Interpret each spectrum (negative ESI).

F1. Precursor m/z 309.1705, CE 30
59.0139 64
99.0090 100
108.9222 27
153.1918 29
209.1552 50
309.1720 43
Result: Composition C17H25O5-; not identified further. (p = 0.93). RT 50 s.
Annotated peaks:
m/z 309.1720 C17H25O5- (precursor)
m/z 209.1552 C13H21O2-
m/z 99.0090 C4H3O3-
m/z 59.0139 C2H3O2-

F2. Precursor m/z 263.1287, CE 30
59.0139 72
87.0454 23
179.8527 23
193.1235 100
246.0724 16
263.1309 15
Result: Composition C15H19O4-; not identified further. (p = 0.95). RT 51 s.
Annotated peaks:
m/z 263.1309 C15H19O4- (precursor)
m/z 193.1235 C12H17O2- loss of C3H2O2
m/z 87.0454 C4H7O2-
m/z 59.0139 C2H3O2-

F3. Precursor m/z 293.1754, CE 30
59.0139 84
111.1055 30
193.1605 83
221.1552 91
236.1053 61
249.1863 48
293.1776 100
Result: Composition C17H25O4-; not identified further. (p = 0.99). RT 48 s.
Annotated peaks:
m/z 293.1776 C17H25O4- (precursor)
m/z 249.1863 C16H25O2- loss of CO2
m/z 236.1053 C13H16O4-•
m/z 221.1552 C14H21O2- loss of C3H4O2
m/z 193.1605 C13H21O-
m/z 59.0139 C2H3O2-

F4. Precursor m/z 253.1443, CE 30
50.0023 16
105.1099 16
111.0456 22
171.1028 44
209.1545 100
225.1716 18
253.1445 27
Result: Likely formula C14H22O4 ([M-H]-, ion C14H21O4-). (p = 0.96). RT 45 s.
Annotated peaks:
m/z 253.1445 C14H21O4- (precursor)
m/z 209.1545 C13H21O2- loss of CO2
m/z 171.1028 C9H15O3- loss of C5H6O
m/z 111.0456 C6H7O2-
Chance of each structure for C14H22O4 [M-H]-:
C=C1C(=O)OC(CCCCCCCC)C1C(=O)O, p=0.29
4-methyl-2-octyl-5-oxo-2H-furan-3-carboxylic acid, CCCCCCCCC1OC(=O)C(C)=C1C(=O)O, p=0.06
none of these, p=0.65

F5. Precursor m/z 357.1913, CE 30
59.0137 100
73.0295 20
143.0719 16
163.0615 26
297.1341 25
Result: Composition C18H29O7-; not identified further. (p = 0.99). RT 47 s.
Annotated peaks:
m/z 297.1341 C15H21O6- loss of C3H8O
m/z 163.0615 C6H11O5-
m/z 143.0719 C7H11O3-
m/z 73.0295 C3H5O2-
m/z 59.0137 C2H3O2-

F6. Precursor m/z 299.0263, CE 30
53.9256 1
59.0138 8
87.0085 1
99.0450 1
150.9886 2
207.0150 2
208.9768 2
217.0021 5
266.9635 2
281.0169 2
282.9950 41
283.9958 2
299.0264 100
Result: Precursor ion composition C9H7N4O8-; no structure assigned. RT 48 s.
Annotated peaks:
m/z 299.0264 C9H7N4O8- (precursor)
m/z 150.9886 C3H3O7-
m/z 59.0138 C2H3O2-

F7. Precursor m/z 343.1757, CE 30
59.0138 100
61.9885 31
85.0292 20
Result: Composition C17H27O7-; not identified further. (p = 0.93). RT 41 s.
Annotated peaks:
m/z 85.0292 C4H5O2-
m/z 59.0138 C2H3O2-

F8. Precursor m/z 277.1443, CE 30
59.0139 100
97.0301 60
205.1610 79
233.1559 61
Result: Composition C16H21O4-; not identified further. (p = 0.99). RT 40 s.
Annotated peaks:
m/z 97.0301 C5H5O2-
m/z 59.0139 C2H3O2-

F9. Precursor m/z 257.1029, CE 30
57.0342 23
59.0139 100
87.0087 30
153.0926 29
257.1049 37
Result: Composition C12H17O6-; not identified further. (p = 0.99). RT 49 s.
Annotated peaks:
m/z 257.1049 C12H17O6- (precursor)
m/z 153.0926 C9H13O2-
m/z 87.0087 C3H3O3-
m/z 59.0139 C2H3O2-
m/z 57.0342 C3H5O-

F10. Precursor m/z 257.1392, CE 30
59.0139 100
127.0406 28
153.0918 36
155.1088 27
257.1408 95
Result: Composition C13H21O5-; not identified further. (p = 0.92). RT 51 s.
Annotated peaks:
m/z 257.1408 C13H21O5- (precursor)
m/z 153.0918 C9H13O2-
m/z 127.0406 C6H7O3-
m/z 59.0139 C2H3O2-

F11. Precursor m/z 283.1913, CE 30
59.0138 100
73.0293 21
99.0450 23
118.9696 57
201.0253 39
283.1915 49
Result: Composition C16H27O4-; not identified further. (p = 0.92). RT 44 s.
Annotated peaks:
m/z 283.1915 C16H27O4- (precursor)
m/z 99.0450 C5H7O2-
m/z 73.0293 C3H5O2-
m/z 59.0138 C2H3O2-

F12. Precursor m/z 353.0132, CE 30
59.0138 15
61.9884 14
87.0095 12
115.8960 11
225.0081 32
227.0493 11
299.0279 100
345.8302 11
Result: Not annotated. RT 40 s.

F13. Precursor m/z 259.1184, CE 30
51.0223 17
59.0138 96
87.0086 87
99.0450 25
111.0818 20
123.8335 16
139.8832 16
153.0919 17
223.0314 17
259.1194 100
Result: Composition C12H19O6-; not identified further. (p = 0.99). RT 52 s.
Annotated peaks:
m/z 259.1194 C12H19O6- (precursor)
m/z 153.0919 C9H13O2-
m/z 111.0818 C7H11O-
m/z 99.0450 C5H7O2-
m/z 87.0086 C3H3O3-
m/z 59.0138 C2H3O2-

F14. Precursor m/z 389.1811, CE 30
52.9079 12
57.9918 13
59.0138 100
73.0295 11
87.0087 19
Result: Composition C18H29O9-; not identified further. (p = 0.96). RT 52 s.
Annotated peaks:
m/z 87.0087 C3H3O3-
m/z 73.0295 C3H5O2-
m/z 59.0138 C2H3O2-

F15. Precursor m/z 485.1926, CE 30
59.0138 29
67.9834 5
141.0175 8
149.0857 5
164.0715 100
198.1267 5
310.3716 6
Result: Unknown. RT 47 s.

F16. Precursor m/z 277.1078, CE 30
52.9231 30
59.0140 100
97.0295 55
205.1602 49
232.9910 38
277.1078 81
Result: Composition C15H17O5-; not identified further. (p = 0.92). RT 42 s.
Annotated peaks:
m/z 277.1078 C15H17O5- (precursor)
m/z 97.0295 C5H5O2-
m/z 59.0140 C2H3O2-

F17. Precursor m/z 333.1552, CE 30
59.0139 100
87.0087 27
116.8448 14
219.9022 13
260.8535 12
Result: Composition C15H25O8-; not identified further. (p = 0.92). RT 50 s.
Annotated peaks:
m/z 87.0087 C3H3O3-
m/z 59.0139 C2H3O2-

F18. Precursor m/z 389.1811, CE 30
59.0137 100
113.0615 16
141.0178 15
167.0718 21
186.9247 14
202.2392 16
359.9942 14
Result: Composition C18H29O9-; not identified further. (p = 0.91). RT 45 s.
Annotated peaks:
m/z 167.0718 C9H11O3-
m/z 113.0615 C6H9O2-
m/z 59.0137 C2H3O2-

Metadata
Organism or sample type: Caenorhabditis elegans
Acquired on: Thermo Orbitrap ID-X Tribrid
Material: whole worms (day 1 adults)
Medium: NGM plates with OP50, 51 mM NaCl
Method: negative mode lipidomics, C18
Genotype: osm-8(dr170) mutant
Time: day 1 adult
Sample: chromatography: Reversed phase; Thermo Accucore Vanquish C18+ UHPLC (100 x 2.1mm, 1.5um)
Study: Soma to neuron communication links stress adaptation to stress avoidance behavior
